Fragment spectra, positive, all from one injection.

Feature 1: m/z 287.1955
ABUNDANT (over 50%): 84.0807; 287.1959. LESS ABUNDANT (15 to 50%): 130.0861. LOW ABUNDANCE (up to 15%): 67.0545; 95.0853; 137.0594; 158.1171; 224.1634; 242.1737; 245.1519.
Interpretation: Ion C14H27N2O4+, likely [M+H]+ of C14H26N2O4; structure open. Likely class: Carboxylic acids and derivatives. Eluted at 4.2 min.
Annotated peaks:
67.0545: C5H7+
84.0807: C5H10N+
95.0853: C7H11+ (loss of C7H16N2O4)
130.0861: C6H12NO2+ (loss of C8H15NO2)
137.0594: C8H9O2+ (loss of C6H18N2O2)
158.1171: C8H16NO2+ (loss of C6H11NO2)
224.1634: C13H22NO2+ (loss of CH5NO2)
242.1737: C13H24NO3+ (loss of CH3NO)
287.1959: C14H27N2O4+ (precursor)

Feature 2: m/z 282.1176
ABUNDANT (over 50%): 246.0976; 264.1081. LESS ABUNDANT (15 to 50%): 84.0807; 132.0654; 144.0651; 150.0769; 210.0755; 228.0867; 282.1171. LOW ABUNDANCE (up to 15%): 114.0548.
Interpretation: Ion C10H20NO8+, likely [M+H]+ of C10H19NO8; structure open. Eluted at 0.3 min.
Annotated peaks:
84.0807: C5H10N+ (loss of C5H10O8)
114.0548: C5H8NO2+ (loss of C5H12O6)
132.0654: C5H10NO3+ (loss of C5H10O5)
144.0651: C6H10NO3+ (loss of C4H10O5)
210.0755: C10H12NO4+ (loss of H8O4)
228.0867: C10H14NO5+ (loss of 3 H2O)
246.0976: C10H16NO6+ (loss of 2 H2O)
264.1081: C10H18NO7+ (loss of H2O)
282.1171: C10H20NO8+ (precursor)

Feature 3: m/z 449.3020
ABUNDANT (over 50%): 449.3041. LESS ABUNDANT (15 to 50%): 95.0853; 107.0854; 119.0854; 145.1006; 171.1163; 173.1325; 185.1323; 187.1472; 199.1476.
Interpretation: The ion is C30H41O3+. Eluted at 5.1 min.
Annotated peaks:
95.0853: C7H11+
107.0854: C8H11+
119.0854: C9H11+
145.1006: C11H13+
171.1163: C13H15+
173.1325: C13H17+
185.1323: C14H17+
187.1472: C14H19+
199.1476: C15H19+
449.3041: C30H41O3+ (precursor)

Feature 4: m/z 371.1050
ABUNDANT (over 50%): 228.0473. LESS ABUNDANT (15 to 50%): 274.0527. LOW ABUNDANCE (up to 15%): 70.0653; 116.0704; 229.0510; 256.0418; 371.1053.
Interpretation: The ion is C19H19N2O4S+. Likely class: Carboxylic acids and derivatives. Eluted at 4.5 min.
Annotated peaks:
70.0653: C4H8N+
116.0704: C5H10NO2+
228.0473: C13H10NOS+ (loss of C6H9NO3)
256.0418: C14H10NO2S+ (loss of C5H9NO2)
274.0527: C14H12NO3S+ (loss of C5H7NO)
371.1053: C19H19N2O4S+ (precursor)

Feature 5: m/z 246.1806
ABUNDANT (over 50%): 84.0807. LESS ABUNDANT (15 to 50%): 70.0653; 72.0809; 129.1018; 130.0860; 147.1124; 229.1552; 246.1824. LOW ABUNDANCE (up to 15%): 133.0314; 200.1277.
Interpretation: Ion C11H24N3O3+, likely [M+H]+ of C11H23N3O3; structure open. Likely class: Carboxylic acids and derivatives. Eluted at 0.3 min.
Possible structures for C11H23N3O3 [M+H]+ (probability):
Valyllysine, CC(C)C(N)C(=O)NC(CCCCN)C(=O)O 0.39
Lysylvaline, CC(C)C(NC(=O)C(N)CCCCN)C(=O)O 0.05
something else 0.56
Annotated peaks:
70.0653: C4H8N+ (loss of C7H16N2O3)
72.0809: C4H10N+ (loss of C7H14N2O3)
84.0807: C5H10N+ (loss of C6H14N2O3)
129.1018: C6H13N2O+ (loss of C5H11NO2)
130.0860: C6H12NO2+ (loss of C5H12N2O)
147.1124: C6H15N2O2+ (loss of C5H9NO)
200.1277: C10H18NO3+ (loss of CH6N2)
229.1552: C11H21N2O3+ (loss of NH3)
246.1824: C11H24N3O3+ (precursor)

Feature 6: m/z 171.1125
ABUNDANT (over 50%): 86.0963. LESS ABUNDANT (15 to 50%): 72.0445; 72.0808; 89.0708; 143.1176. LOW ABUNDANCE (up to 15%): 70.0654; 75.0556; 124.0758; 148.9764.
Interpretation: The ion is C8H15N2O2+. Eluted at 0.6 min.
Possible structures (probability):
Gly-Ile, CCC(C)C(NC(=O)CN)C(=O)O as [M+H-H2O]+ 0.30
CCC(C)C1NC(=O)CNC1=O as [M+H]+ 0.07
Gly-Leu, CC(C)CC(NC(=O)CN)C(=O)O as [M+H-H2O]+ 0.03
something else 0.60
Annotated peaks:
70.0654: C4H8N+ (loss of C4H7NO2)
72.0445: C3H6NO+ (loss of C5H9NO)
72.0808: C4H10N+ (loss of C4H5NO2)
75.0556: C2H7N2O+ (loss of C6H8O)
86.0963: C5H12N+ (loss of C3H3NO2)
89.0708: C3H9N2O+ (loss of C5H6O)
124.0758: C7H10NO+ (loss of CH5NO)
143.1176: C7H15N2O+ (loss of CO)

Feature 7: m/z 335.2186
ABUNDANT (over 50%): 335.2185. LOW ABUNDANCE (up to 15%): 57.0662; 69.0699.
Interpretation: The ion is C18H32NaO4+. This ion alone may not settle the call. Eluted at 5.2 min.
Annotated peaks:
69.0699: C5H9+
335.2185: C18H32NaO4+ (precursor)

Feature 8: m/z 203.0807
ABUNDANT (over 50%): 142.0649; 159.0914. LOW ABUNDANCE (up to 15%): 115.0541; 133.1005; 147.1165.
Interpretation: The ion is C11H11N2O2+. Eluted at 4.0 min.
Annotated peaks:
115.0541: C9H7+ (loss of C2H4N2O2)
142.0649: C10H8N+ (loss of CH3NO2)
159.0914: C10H11N2+ (loss of CO2)

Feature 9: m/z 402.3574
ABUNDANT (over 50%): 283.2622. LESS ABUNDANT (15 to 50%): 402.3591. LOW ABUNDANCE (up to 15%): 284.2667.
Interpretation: The ion is C23H48NO4+. Eluted at 6.7 min.
Annotated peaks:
283.2622: C18H35O2+ (loss of C5H13NO2)
402.3591: C23H48NO4+ (precursor)

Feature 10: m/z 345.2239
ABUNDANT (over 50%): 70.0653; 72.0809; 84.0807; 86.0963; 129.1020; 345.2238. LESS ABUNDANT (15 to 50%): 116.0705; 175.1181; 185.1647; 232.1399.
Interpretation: Ion C14H29N6O4+, likely [M+H]+ of C14H28N6O4; structure open. Eluted at 0.4 min.
Possible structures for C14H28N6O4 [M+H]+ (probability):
Gly-Arg-Leu, CC(C)CC(NC(=O)C(CCCN=C(N)N)NC(=O)CN)C(=O)O 0.07
Gly-Arg-Ile, CCC(C)C(NC(=O)C(CCCN=C(N)N)NC(=O)CN)C(=O)O 0.05
something else 0.88
Annotated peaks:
70.0653: C4H8N+
72.0809: C4H10N+
84.0807: C5H10N+
86.0963: C5H12N+
116.0705: C5H10NO2+
129.1020: C6H13N2O+
175.1181: C6H15N4O2+ (loss of C8H14N2O2)
185.1647: C10H21N2O+ (loss of C4H8N4O3)
232.1399: C8H18N5O3+ (loss of C6H11NO)
345.2238: C14H29N6O4+ (precursor)

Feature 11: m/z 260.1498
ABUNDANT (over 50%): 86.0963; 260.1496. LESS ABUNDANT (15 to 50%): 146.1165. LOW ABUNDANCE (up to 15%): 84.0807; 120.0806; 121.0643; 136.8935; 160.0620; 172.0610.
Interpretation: Formula C13H17N5O ([M+H]+), rings plus double bonds: 8. No structure assigned. Eluted at 3.1 min.
Annotated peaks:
84.0807: C5H10N+ (loss of C8H8N4O)
86.0963: C5H12N+ (loss of C8H6N4O)
120.0806: C8H10N+ (loss of C5H8N4O)
121.0643: C8H9O+ (loss of C5H9N5)
160.0620: C7H6N5+ (loss of C6H12O)
172.0610: C8H6N5+ (loss of C5H12O)
260.1496: C13H18N5O+ (precursor)

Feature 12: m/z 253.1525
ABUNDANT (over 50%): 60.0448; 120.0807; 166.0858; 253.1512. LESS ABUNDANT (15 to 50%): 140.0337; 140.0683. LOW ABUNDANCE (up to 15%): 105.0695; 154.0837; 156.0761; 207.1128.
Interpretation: Ion C11H22N2NaO3+, likely [M+Na]+ of C11H22N2O3; structure open. Likely class: Carboxylic acids and derivatives. Eluted at 0.8 min.
Possible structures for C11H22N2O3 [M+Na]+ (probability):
ValylIsoleucine, CCC(C)C(NC(=O)C(N)C(C)C)C(=O)O 0.05
Valylleucine, CC(C)CC(NC(=O)C(N)C(C)C)C(=O)O 0.04
H-Ile-Val-OH, CCC(C)C(N)C(=O)NC(C(=O)O)C(C)C 0.03
Leucylvaline, CC(C)CC(N)C(=O)NC(C(=O)O)C(C)C 0.03
something else 0.85
Annotated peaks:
60.0448: C2H6NO+ (loss of C9H16NNaO2)
105.0695: C8H9+ (loss of C3H13N2NaO3)
120.0807: C8H10N+ (loss of C3H12NNaO3)
140.0683: C5H11NNaO2+ (loss of C6H11NO)
154.0837: C6H13NNaO2+ (loss of C5H9NO)
166.0858: C9H12NO2+ (loss of C2H10NNaO)
253.1512: C11H22N2NaO3+ (precursor)

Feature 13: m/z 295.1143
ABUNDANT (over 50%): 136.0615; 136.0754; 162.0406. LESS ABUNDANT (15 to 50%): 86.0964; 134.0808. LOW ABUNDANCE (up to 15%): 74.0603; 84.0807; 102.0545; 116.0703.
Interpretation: Ion C11H15N6O4+, likely [M+H]+ of C11H14N6O4; structure open. Eluted at 2.0 min.
Possible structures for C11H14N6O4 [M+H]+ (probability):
COC(=O)C(NC(=O)Nc1ncnc2nc[nH]c12)C(C)O (in silico) 0.21
something else 0.79
Annotated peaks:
74.0603: C3H8NO+
84.0807: C5H10N+
86.0964: C5H12N+
102.0545: C4H8NO2+ (loss of C7H7N5O2)
116.0703: C5H10NO2+ (loss of C6H5N5O2)
134.0808: C5H12NO3+ (loss of C6H3N5O)
136.0615: C5H6N5+ (loss of C6H9NO4)
136.0754: C8H10NO+ (loss of C3H5N5O3)
162.0406: C6H4N5O+ (loss of C5H11NO3)

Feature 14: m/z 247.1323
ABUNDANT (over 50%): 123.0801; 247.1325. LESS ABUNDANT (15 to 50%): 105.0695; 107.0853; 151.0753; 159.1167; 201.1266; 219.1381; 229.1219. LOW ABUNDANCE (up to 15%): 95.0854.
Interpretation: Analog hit: 1,2-Dihydro-alpha-santonin | CC1=C2C3OC(=O)C(C)C3CCC2(C)CCC1=O | [M+H]+ | delta -2.0157 | -H2. Ion C15H19O3+, neutral C15H18O3. Treat the relationship as a lead only. Eluted at 3.4 min.
Annotated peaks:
95.0854: C7H11+ (loss of C8H8O3)
105.0695: C8H9+ (loss of C7H10O3)
107.0853: C8H11+ (loss of C7H8O3)
123.0801: C8H11O+ (loss of C7H8O2)
151.0753: C9H11O2+ (loss of C6H8O)
159.1167: C12H15+ (loss of C3H4O3)
201.1266: C14H17O+ (loss of CH2O2)
219.1381: C14H19O2+ (loss of CO)
229.1219: C15H17O2+ (loss of H2O)
247.1325: C15H19O3+ (precursor)

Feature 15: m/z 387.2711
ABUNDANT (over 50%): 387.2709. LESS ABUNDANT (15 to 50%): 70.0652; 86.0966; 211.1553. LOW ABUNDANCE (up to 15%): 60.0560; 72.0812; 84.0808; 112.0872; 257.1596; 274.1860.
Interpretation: Ion C17H35N6O4+, likely [M+H]+ of C17H34N6O4; structure open. Likely class: Polypeptides. Eluted at 0.7 min.
Possible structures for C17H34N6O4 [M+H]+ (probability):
Arg-Val-Ile, CCC(C)C(NC(=O)C(NC(=O)C(N)CCCN=C(N)N)C(C)C)C(=O)O 0.18
Arg-Val-Leu, CC(C)CC(NC(=O)C(NC(=O)C(N)CCCN=C(N)N)C(C)C)C(=O)O 0.05
something else 0.77
Annotated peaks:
70.0652: C4H8N+
72.0812: C4H10N+
84.0808: C5H10N+
86.0966: C5H12N+
112.0872: C5H10N3+
211.1553: C10H19N4O+ (loss of C7H16N2O3)
257.1596: C11H21N4O3+ (loss of C6H14N2O)
274.1860: C11H24N5O3+ (loss of C6H11NO)
387.2709: C17H35N6O4+ (precursor)

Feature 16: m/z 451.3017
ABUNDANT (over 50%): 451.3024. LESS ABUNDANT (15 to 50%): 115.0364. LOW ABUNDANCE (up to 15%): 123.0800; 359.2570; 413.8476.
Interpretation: The ion is C24H44NaO6+. Eluted at 6.2 min.
Possible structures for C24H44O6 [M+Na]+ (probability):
Sorbitan monooleate, CCCCCCCCC=CCCCCCCCC(=O)OCC(O)C1OCC(O)C1O 0.26
Triheptanoin, CCCCCCC(=O)OCC(COC(=O)CCCCCC)OC(=O)CCCCCC 0.05
something else 0.69
Annotated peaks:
115.0364: C3H8NaO3+
123.0800: C8H11O+
359.2570: C23H35O3+ (loss of CH9NaO3)
451.3024: C24H44NaO6+ (precursor)

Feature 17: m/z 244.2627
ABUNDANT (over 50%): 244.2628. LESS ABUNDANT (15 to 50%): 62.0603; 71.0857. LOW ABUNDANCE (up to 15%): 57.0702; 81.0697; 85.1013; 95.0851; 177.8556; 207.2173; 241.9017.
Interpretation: The ion is C15H34NO+. Eluted at 5.3 min.
Annotated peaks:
57.0702: C4H9+ (loss of C11H25NO)
62.0603: C2H8NO+ (loss of C13H26)
71.0857: C5H11+ (loss of C10H23NO)
81.0697: C6H9+ (loss of C9H25NO)
85.1013: C6H13+ (loss of C9H21NO)
95.0851: C7H11+ (loss of C8H23NO)
244.2628: C15H34NO+ (precursor)

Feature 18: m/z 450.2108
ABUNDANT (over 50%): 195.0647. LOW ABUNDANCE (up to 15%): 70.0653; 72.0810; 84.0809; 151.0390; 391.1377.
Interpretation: The ion is C23H32NO8+. Eluted at 2.3 min.
Possible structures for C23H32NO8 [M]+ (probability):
COc1cc(C(O)C(CO)Oc2ccc(C(=O)OCC[N+](C)(C)C)cc2OC)ccc1O (in silico) 0.17
something else 0.83
Annotated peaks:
151.0390: C8H7O3+
195.0647: C10H11O4+
391.1377: C20H23O8+ (loss of C3H9N)

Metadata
Organism or sample type: Mus musculus
Instrument: Q Exactive
Study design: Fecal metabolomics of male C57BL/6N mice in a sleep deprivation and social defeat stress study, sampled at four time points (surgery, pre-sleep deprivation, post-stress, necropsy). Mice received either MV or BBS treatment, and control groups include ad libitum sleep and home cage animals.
Extract: methanol-water (1:1)
Method: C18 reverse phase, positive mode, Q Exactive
Sleep: ad libitum
Time: necropsy
Material: stool
Treatment: BBS (control)
Latitude and longitude as deposited: 42.06 N, 87.67 W
Strain: C57BL/6N
Study: ONR Primary - Stool
